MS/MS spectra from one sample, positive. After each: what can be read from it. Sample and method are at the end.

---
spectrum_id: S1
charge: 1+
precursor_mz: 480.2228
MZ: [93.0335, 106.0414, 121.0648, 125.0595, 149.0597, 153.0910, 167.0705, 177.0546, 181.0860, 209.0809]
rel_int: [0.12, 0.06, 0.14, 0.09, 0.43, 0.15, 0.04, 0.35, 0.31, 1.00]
label: ["C6H5O+", null, "C8H9O+", "C7H9O2+", "C9H9O2+", "C9H13O2+", null, "C10H9O3+", "C10H13O3+", "C11H13O4+"]
Result: Ion C24H34NO9+, likely [M+NH4]+ of C24H30O9; structure open. Estimated probability 0.97. tR 2.9 min.

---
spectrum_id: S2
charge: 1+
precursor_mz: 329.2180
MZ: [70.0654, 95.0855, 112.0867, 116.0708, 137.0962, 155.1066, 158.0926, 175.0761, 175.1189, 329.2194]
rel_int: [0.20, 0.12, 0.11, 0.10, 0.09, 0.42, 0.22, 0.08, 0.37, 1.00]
label: ["C4H8N+", null, "C5H10N3+", "C5H10NO2+", "C9H13O+", "C9H15O2+", "C6H12N3O2+", null, "C6H15N4O2+", "precursor"]
Result: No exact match. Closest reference: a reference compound, CCCC=CC(=O)NC(CCCNC(=N)N)C(=O)O ([M+H]+ 271.1765), shifted by +58.0419 (+C3H6O). That gives C15H28N4O4 ([M+H]+). The formula is firmer than the structure. tR 3.0 min.

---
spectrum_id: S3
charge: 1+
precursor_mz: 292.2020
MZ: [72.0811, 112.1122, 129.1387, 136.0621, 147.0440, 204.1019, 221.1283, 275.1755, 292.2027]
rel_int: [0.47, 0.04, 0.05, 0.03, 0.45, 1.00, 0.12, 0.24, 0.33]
label: ["C4H10N+", "C7H14N+", null, null, "C9H7O2+", "C12H14NO2+ (C4H12N2 lost)", "C12H17N2O2+ (C4H9N lost)", "C16H23N2O2+ (NH3 lost)", "precursor"]
Result: Level 3: related to the [M+H]+ ion of a known compound, NCCCCNCCCNC(=O)C=Cc1ccccc1, with +O (+15.9949 Da). Ion C16H26N3O2+, neutral C16H25N3O2. Likely change: an extra oxygen (hydroxylated or oxidized form). The formula is firmer than the structure. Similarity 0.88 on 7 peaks. tR 3.0 min.

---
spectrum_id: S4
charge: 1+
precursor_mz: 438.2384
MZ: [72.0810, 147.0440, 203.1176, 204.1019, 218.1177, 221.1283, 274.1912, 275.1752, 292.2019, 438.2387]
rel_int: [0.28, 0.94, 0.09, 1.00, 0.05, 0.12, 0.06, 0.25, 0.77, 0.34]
label: ["C4H10N+", "C9H7O2+", "C12H15N2O+", "C12H14NO2+", null, "C12H17N2O2+", "C16H24N3O+", "C16H23N2O2+", "C16H26N3O2+", "precursor"]
Result: Tentative: Dicoumaroyl Spermidine (C25H31N3O4, [M+H]+), O=C(C=Cc1ccc(O)cc1)NCCCCNCCCNC(=O)C=Cc1ccc(O)cc1, or a close isomer. tR 3.0 min.

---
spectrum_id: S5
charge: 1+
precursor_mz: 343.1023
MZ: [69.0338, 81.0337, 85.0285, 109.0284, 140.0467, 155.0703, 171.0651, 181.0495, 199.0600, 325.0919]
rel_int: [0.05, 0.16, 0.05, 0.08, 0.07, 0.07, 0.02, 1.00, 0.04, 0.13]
label: ["C4H5O+", "C5H5O+", "C4H5O2+", "C6H5O2+", null, null, null, "C9H9O4+", "C9H11O5+", "C15H17O8+ (H2O lost)"]
Result: Level 3: related to the [M+H-H2O]+ ion of Glucopyranose, 1-O-[(2E)-3-(2-hydroxyphenyl)-1-oxo-2-propen-1-yl]-, O=C(C=Cc1ccccc1O)OC1OC(CO)C(O)C(O)C1O, with +H2O2 (+34.0055 Da). That gives C15H19O9+. The link is tentative. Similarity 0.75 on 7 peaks. tR 3.0 min.

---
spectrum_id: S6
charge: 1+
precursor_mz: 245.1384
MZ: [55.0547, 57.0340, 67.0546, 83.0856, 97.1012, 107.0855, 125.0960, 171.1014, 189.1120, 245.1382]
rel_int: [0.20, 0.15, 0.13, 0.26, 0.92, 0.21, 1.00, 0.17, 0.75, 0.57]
label: ["C4H7+", "C3H5O+", "C5H7+", "C6H11+", "C7H13+", "C8H11+", "C8H13O+", "C9H15O3+ (C3H6O2 lost)", "C9H17O4+ (C3H4O lost)", "precursor"]
Result: The ion is C12H21O5+. Estimated probability 1.00. tR 3.2 min.

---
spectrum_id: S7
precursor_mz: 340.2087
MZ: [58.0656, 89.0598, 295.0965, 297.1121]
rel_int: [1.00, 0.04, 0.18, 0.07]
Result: Unknown. tR 3.2 min.

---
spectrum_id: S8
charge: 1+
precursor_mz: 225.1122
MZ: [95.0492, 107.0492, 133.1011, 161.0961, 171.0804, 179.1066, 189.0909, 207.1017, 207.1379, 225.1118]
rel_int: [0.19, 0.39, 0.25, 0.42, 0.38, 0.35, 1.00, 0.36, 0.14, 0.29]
label: ["C6H7O+", "C7H7O+", "C10H13+ (C2H4O4 lost)", "C11H13O+ (CH2O2 + H2O lost)", "C12H11O+ (3 H2O lost)", "C11H15O2+ (CH2O2 lost)", "C12H13O2+ (2 H2O lost)", "C12H15O3+ (H2O lost)", null, "precursor"]
Result: The ion is C12H17O4+. Estimated probability 1.00. tR 3.2 min.

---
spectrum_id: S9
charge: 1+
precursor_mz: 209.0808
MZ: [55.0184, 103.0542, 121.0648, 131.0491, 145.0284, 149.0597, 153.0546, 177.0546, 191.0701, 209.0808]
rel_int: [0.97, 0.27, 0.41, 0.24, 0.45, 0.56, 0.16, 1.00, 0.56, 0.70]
label: ["C3H3O+", "C8H7+", "C8H9O+ (C3H4O3 lost)", "C9H7O+ (C2H6O3 lost)", "C9H5O2+ (C2H8O2 lost)", "C9H9O2+ (C2H4O2 lost)", "C8H9O3+ (piece *c1cc(OC)c(O)c(OC)c1)", "C10H9O3+ feruloyl acylium", "C11H11O3+ (H2O lost)", "precursor"]
Result: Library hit: Sinapaldehyde; C11H12O4; [M+H]+; COc1cc(C=CC=O)cc(OC)c1O. tR 3.2 min.

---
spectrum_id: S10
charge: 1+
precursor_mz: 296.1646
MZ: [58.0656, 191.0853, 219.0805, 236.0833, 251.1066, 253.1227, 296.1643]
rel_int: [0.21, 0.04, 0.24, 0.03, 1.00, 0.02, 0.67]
label: ["C3H8N+", "C15H11+", "C16H11O+ (C3H11NO lost)", null, "C17H15O2+ (C2H7N lost)", null, "precursor"]
Result: Ion C19H22NO2+, likely [M]+ of C19H22NO2; structure open. Likely class: Aporphines. Estimated probability 0.96. tR 3.2 min.
Structure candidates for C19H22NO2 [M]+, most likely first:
0.14 COc1ccc2c(c1O)-c1cccc3c1C(C2)[N+](C)(C)CC3
0.12 COc1cc2c3c(c1O)-c1ccccc1CC3[N+](C)(C)CC2 (in silico)
0.08 Annonamine, COc1c(O)cc2c3c1-c1ccccc1CC3[N+](C)(C)CC2
0.66 none of these

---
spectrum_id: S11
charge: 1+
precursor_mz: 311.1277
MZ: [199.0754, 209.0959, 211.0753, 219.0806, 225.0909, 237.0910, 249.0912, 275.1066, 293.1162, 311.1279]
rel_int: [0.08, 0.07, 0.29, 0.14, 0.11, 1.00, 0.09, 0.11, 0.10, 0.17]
label: ["C13H11O2+", "C15H13O+", "C14H11O2+", "C16H11O+ (C3H8O3 lost)", "C15H13O2+ (C4H6O2 lost)", "C16H13O2+ (C3H6O2 lost)", "C17H13O2+ (C2H6O2 lost)", "C19H15O2+ (2 H2O lost)", "C19H17O3+ (H2O lost)", "precursor"]
Result: The ion is C19H19O4+. Estimated probability 1.00. tR 3.2 min.

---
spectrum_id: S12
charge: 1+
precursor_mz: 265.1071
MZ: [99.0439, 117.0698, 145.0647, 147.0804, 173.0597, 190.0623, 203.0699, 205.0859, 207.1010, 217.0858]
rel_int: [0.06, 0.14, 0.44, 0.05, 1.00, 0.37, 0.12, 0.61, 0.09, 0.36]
label: ["C5H7O2+", "C9H9+", "C10H9O+", "C10H11O+", "C11H9O2+ (C3H8O3 lost)", "C11H10O3+•", "C12H11O3+ (C2H6O2 lost)", "C12H13O3+ (C2H4O2 lost)", "C12H15O3+ (C2H2O2 lost)", "C13H13O3+ (CH4O2 lost)"]
Result: The ion is C14H17O5+. Estimated probability 1.00. tR 3.2 min.

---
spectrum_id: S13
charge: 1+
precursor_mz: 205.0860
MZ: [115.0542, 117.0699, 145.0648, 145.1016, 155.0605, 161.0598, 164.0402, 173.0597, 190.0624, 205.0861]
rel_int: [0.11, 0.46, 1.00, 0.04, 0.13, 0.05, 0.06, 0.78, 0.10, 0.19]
label: ["C9H7+ (C3H6O3 lost)", "C9H9+ (C3H4O3 lost)", "C10H9O+ (C2H4O2 lost)", null, null, "C10H9O2+ (C2H4O lost)", null, "C11H9O2+ (CH4O lost)", null, "precursor"]
Result: The ion is C12H13O3+. Estimated probability 1.00. tR 3.2 min.

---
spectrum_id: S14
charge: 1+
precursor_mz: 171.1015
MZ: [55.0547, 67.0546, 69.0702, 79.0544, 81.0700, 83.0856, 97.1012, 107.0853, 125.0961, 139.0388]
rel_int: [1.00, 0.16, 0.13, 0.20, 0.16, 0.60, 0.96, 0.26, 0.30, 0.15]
label: ["C4H7+", "C5H7+", "C5H9+", "C6H7+ (C3H8O3 lost)", "C6H9+ (C3H6O3 lost)", "C6H11+ (C3H4O3 lost)", "C7H13+ (C2H2O3 lost)", "C8H11+ (CH2O2 + H2O lost)", "C8H13O+ (CH2O2 lost)", null]
Result: The ion is C9H15O3+. Estimated probability 1.00. tR 3.3 min.

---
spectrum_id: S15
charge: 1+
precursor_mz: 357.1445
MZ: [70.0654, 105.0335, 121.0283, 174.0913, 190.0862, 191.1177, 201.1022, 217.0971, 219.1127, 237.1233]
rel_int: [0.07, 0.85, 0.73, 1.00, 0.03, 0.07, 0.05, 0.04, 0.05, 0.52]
label: ["C4H8N+", "C7H5O+", "C7H5O2+", "C11H12NO+", null, "C11H15N2O+", "C12H13N2O+", "C12H13N2O2+", "C12H15N2O2+", "C12H17N2O3+"]
Result: Ion C19H21N2O5+, likely [M+H]+ of C19H20N2O5; structure open. Estimated probability 0.99. tR 3.3 min.
Structure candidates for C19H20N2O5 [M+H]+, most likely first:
0.07 O=C(NCCCC(NC(=O)c1ccc(O)cc1)C(=O)O)c1ccccc1 (in silico)
0.05 O=C(NCCCC(NC(=O)c1ccccc1)C(=O)O)c1ccc(O)cc1 (in silico)
0.04 O=C(NCCCC(NC(=O)c1ccccc1O)C(=O)O)c1ccccc1 (in silico)
0.84 none of these

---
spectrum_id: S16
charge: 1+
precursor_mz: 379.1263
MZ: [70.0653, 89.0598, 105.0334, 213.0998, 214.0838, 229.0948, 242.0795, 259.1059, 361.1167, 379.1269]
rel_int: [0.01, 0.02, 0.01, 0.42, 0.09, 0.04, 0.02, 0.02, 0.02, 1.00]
label: [null, null, null, "C11H14N2NaO+", "C11H13NNaO2+", "C11H14N2NaO2+", null, "C12H16N2NaO3+", null, "precursor"]
Result: Ion C19H20N2NaO5+, likely [M+Na]+ of C19H20N2O5; structure open. This ion alone may not settle the call. Estimated probability 0.92. tR 3.3 min.

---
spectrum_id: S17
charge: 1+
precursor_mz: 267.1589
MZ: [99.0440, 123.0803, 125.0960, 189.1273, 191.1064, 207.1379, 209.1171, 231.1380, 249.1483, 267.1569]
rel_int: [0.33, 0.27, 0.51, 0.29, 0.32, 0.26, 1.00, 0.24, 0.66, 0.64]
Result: No confident match or formula. tR 3.3 min.

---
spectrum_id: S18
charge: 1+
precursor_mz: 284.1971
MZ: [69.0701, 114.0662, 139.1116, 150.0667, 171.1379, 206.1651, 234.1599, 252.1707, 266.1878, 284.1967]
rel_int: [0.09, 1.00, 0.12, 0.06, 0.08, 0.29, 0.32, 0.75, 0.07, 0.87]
label: ["C5H9+", "C4H8N3O+", "C9H15O+", "C7H8N3O+", "C10H19O2+", "C12H20N3+ (C2H6O3 lost)", "C13H20N3O+ (CH6O2 lost)", "C13H22N3O2+ (CH4O lost)", null, "precursor"]
Result: Ion C14H26N3O3+, likely [M+H]+ of C14H25N3O3; structure open. Estimated probability 0.96. tR 3.3 min.

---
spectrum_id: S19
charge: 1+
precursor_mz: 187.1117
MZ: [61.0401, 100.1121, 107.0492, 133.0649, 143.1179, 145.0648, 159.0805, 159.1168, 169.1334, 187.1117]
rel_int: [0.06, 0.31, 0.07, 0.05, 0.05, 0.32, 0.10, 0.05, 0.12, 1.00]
label: [null, null, "C7H7O+ (C6H8 lost)", "C9H9O+ (C4H6 lost)", null, "C10H9O+ (C3H6 lost)", "C11H11O+ (C2H4 lost)", "C12H15+ (CO lost)", null, "precursor"]
Result: The ion is C13H15O+. Estimated probability 0.95. tR 3.3 min.

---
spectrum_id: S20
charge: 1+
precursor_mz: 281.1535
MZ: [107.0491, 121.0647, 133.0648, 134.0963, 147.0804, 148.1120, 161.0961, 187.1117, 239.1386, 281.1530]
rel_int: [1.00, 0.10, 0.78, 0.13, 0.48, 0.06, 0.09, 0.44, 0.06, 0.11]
label: ["C7H7O+", "C8H9O+", "C9H9O+", null, "C10H11O+", null, "C11H13O+", "C13H15O+ (C6H6O lost)", null, "precursor"]
Result: The ion is C19H21O2+. Estimated probability 0.95. tR 3.3 min.

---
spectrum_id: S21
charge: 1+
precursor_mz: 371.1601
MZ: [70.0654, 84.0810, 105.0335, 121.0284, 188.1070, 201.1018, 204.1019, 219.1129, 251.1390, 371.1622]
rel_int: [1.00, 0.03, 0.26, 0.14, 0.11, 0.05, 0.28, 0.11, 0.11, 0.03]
label: ["C4H8N+", null, "C7H5O+", "C7H5O2+", "C12H14NO+", "C12H13N2O+", "C12H14NO2+", "C12H15N2O2+", "C13H19N2O3+", "precursor"]
Result: Ion C20H23N2O5+, likely [M+H]+ of C20H22N2O5; structure open. Estimated probability 0.97. tR 3.4 min.

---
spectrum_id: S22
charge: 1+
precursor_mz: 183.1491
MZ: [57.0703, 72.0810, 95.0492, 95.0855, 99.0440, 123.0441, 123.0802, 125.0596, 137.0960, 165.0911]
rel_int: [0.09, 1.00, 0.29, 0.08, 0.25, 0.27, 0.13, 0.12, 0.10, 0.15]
label: ["C4H9+", "C4H10N+", "C6H7O+ (C4H12N2 lost)", "C7H11+ (C3H8N2O lost)", null, null, "C8H11O+ (C2H8N2 lost)", null, "C9H13O+ (CH6N2 lost)", null]
Result: Ion C10H19N2O+, likely [M+H]+ of C10H18N2O; structure open. Estimated probability 0.97. tR 3.4 min.

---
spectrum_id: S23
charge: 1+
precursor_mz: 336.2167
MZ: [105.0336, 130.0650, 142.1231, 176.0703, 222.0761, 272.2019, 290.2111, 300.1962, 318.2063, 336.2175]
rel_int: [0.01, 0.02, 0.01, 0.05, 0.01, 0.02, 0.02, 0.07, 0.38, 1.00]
label: [null, "C9H8N+", null, "C10H10NO2+", null, null, "C18H28NO2+ (CH2O2 lost)", "C19H26NO2+ (2 H2O lost)", "C19H28NO3+ (H2O lost)", "precursor"]
Result: Ion C19H30NO4+, likely [M+H]+ of C19H29NO4; structure open. Estimated probability 0.86. tR 3.4 min.
Structure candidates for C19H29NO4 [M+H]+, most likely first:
0.28 Cinnabaramide A, CCCCCCC1C(=O)NC2(C(O)C3C=CCCC3)C(=O)OC12C
0.72 none of these

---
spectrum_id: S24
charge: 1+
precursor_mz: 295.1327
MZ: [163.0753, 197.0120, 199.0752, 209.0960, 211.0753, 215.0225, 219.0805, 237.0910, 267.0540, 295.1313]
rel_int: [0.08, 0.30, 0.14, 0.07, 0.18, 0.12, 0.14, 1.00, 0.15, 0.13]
label: ["C10H11O2+", null, "C13H11O2+ (C6H8O lost)", "C15H13O+ (C4H6O2 lost)", "C14H11O2+ (C5H8O lost)", null, "C16H11O+ (C3H8O2 lost)", "C16H13O2+ (C3H6O lost)", null, "precursor"]
Result: The ion is C19H19O3+. Estimated probability 1.00. tR 3.4 min.

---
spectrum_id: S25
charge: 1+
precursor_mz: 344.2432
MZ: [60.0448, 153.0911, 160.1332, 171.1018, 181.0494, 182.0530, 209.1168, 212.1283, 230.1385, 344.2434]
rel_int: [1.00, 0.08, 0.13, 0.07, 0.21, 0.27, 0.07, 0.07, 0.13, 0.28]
label: ["C2H6NO+", "C9H13O2+", "C8H18NO2+", "C9H15O3+", "C9H9O4+", null, null, "C11H18NO3+", "C11H20NO4+", "precursor"]
Result: Tentative composition C18H34NO5+. Estimated probability 0.54. tR 3.5 min.

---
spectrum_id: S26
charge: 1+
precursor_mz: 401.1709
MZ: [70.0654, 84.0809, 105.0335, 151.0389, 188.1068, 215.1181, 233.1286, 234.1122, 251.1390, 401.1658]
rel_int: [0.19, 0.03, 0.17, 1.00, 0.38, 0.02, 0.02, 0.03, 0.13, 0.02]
label: ["C4H8N+", null, "C7H5O+", "C8H7O3+", "C12H14NO+", null, null, null, "C13H19N2O3+", "precursor"]
Result: Ion C21H25N2O6+, likely [M+H]+ of C21H24N2O6; structure open. Estimated probability 0.99. tR 3.5 min.

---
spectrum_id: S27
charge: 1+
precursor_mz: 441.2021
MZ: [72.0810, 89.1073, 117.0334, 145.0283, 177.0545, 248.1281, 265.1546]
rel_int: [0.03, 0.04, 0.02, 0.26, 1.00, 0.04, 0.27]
label: [null, null, "C8H5O+", "C9H5O2+", "C10H9O3+", "C14H18NO3+", "C14H21N2O3+"]
Result: Tentative: Diferuloyl putrescine (C24H28N2O6, [M+H]+), COc1cc(C=CC(=O)NCCCCNC(=O)C=Cc2ccc(O)c(OC)c2)ccc1O, or a close isomer. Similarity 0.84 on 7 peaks. tR 3.5 min.

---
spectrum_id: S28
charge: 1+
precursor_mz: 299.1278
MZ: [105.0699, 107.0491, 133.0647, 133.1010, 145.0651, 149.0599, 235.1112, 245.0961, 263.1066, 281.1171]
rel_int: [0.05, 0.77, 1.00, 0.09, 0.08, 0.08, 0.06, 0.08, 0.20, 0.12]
label: ["C8H9+", "C7H7O+ (piece *Cc1cccc(O)c1)", "C9H9O+", null, "C10H9O+", "C9H9O2+", "C17H15O+ (CH2O2 + H2O lost)", "C18H13O+ (3 H2O lost)", "C18H15O2+ (2 H2O lost)", "C18H17O3+ (H2O lost)"]
Result: Neutral formula C18H18O4 ([M+H]+); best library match Enterolactone, SMILES O=C1OCC(Cc2cccc(O)c2)C1Cc1cccc(O)c1. tR 3.5 min.

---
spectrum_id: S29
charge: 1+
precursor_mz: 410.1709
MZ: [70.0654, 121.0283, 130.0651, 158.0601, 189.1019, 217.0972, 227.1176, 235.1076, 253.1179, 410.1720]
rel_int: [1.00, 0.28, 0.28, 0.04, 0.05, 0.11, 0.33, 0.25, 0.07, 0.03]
label: ["C4H8N+", "C7H5O2+", "C9H8N+", null, "C11H13N2O+", "C12H13N2O2+", "C14H15N2O+", "C12H15N2O3+", "C12H17N2O4+", "precursor"]
Result: Ion C22H24N3O5+, likely [M+H]+ of C22H23N3O5; structure open. Estimated probability 0.99. tR 3.6 min.

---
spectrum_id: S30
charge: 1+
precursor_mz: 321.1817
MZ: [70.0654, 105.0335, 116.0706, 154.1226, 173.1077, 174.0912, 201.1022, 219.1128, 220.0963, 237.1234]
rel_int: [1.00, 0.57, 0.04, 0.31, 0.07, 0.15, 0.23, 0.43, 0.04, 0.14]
label: ["C4H8N+", "C7H5O+", null, "C9H16NO+", "C11H13N2+", "C11H12NO+", "C12H13N2O+", "C12H15N2O2+", null, "C12H17N2O3+ (C5H8O lost)"]
Result: Ion C17H25N2O4+, likely [M+H]+ of C17H24N2O4; structure open. Estimated probability 0.93. tR 3.6 min.

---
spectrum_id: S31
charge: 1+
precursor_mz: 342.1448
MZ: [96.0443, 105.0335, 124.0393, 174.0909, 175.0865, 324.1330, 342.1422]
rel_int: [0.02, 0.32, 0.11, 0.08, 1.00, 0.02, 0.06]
label: [null, "C7H5O+", "C6H6NO2+", "C11H12NO+", "C10H11N2O+", null, "precursor"]
Result: Tentative composition C18H20N3O4+. Estimated probability 0.66. tR 3.6 min.

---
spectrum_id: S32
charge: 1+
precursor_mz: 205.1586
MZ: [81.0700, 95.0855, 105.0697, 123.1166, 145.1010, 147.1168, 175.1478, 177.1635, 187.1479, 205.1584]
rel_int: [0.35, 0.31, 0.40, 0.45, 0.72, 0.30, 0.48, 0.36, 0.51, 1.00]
label: ["C6H9+", "C7H11+", "C8H9+", "C9H15+ (C5H6O lost)", "C11H13+ (C3H8O lost)", "C11H15+ (C3H6O lost)", "C13H19+ (CH2O lost)", "C13H21+ (CO lost)", "C14H19+ (H2O lost)", "precursor"]
Result: The ion is C14H21O+. Estimated probability 1.00. tR 3.6 min.

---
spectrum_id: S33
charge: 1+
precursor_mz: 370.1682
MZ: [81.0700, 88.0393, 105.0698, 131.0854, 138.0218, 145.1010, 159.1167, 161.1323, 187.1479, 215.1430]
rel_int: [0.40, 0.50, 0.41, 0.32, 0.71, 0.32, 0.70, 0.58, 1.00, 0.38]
label: ["C6H9+", "C3H6NO2+", "C8H9+", "C10H11+", "C3H8NO3S+", "C11H13+", "C12H15+", "C12H17+", "C14H19+", "C15H19O+"]
Result: Ion C18H28NO5S+, likely [M+H]+ of C18H27NO5S; structure open. Estimated probability 0.98. tR 3.6 min.

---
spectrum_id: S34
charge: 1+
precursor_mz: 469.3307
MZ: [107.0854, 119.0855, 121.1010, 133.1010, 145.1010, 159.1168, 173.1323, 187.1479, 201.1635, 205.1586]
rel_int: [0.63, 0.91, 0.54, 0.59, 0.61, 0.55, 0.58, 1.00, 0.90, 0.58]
label: ["C8H11+", "C9H11+", "C9H13+", "C10H13+", "C11H13+", "C12H15+", "C13H17+", "C14H19+", "C15H21+", "C14H21O+"]
Result: Ion C30H45O4+, likely [M+H]+ of C30H44O4; structure open. Estimated probability 0.80. tR 3.6 min.
Structure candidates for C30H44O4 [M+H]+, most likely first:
0.07 CC1(C(=O)O)CCC2(C)CCC3(C)C(=C2C1)CC(=O)C1C2(C)CCC(=O)C(C)(C)C2CCC13C
0.03 CC1(C)CCC23CCC4(C)C(CCC5C6(C)CC(=O)C(=O)C(C)(C)C6CCC54C)C2C1OC3=O
0.90 none of these

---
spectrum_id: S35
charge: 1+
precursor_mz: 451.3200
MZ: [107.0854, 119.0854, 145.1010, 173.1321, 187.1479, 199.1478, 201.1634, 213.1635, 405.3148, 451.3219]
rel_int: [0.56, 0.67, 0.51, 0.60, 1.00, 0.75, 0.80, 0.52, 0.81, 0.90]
label: ["C8H11+", "C9H11+", "C11H13+", "C13H17+", "C14H19+", "C15H19+", "C15H21+", "C16H21+", "C29H41O+ (CH2O2 lost)", "precursor"]
Result: The ion is C30H43O3+. Estimated probability 1.00. tR 3.6 min.

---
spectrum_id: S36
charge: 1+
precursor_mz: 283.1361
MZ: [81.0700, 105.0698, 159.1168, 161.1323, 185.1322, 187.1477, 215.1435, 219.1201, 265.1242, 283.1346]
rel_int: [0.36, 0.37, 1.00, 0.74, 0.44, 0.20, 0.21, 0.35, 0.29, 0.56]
label: ["C6H9+", "C8H9+", "C12H15+", "C12H17+", "C14H17+ (CH6O3S lost)", "C14H19+ (CH4O3S lost)", "C15H19O+ (H4O2S lost)", "C14H19S+ (CH2O2 + H2O lost)", null, "precursor"]
Result: The ion is C15H23O3S+. Estimated probability 0.99. tR 3.6 min.

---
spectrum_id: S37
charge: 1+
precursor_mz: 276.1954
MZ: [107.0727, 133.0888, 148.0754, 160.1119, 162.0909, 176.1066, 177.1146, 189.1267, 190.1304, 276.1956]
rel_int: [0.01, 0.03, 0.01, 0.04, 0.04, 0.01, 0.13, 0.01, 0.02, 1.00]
label: [null, null, "C9H10NO+", "C11H14N+", "C10H12NO+", "C11H14NO+", null, "C13H17O+ (C4H9NO lost)", null, "precursor"]
Result: Tentative composition C17H26NO2+. Estimated probability 0.71. tR 3.6 min.

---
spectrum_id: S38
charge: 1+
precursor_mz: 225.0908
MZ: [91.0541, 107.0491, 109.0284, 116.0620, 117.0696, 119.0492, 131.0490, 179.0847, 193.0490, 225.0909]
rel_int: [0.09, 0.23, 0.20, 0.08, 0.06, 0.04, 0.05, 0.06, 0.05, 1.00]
label: ["C7H7+", "C7H7O+", "C6H5O2+", "C9H8+•", "C9H9+", "C8H7O+", "C9H7O+ (C6H6O lost)", "C14H11+ (CH2O2 lost)", null, "precursor"]
Result: Formula only (level 4): ion C15H13O2+; adduct uncertain. tR 3.6 min.

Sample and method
Source given for the study: environmental samples
Acquired on: Q Exactive
Sample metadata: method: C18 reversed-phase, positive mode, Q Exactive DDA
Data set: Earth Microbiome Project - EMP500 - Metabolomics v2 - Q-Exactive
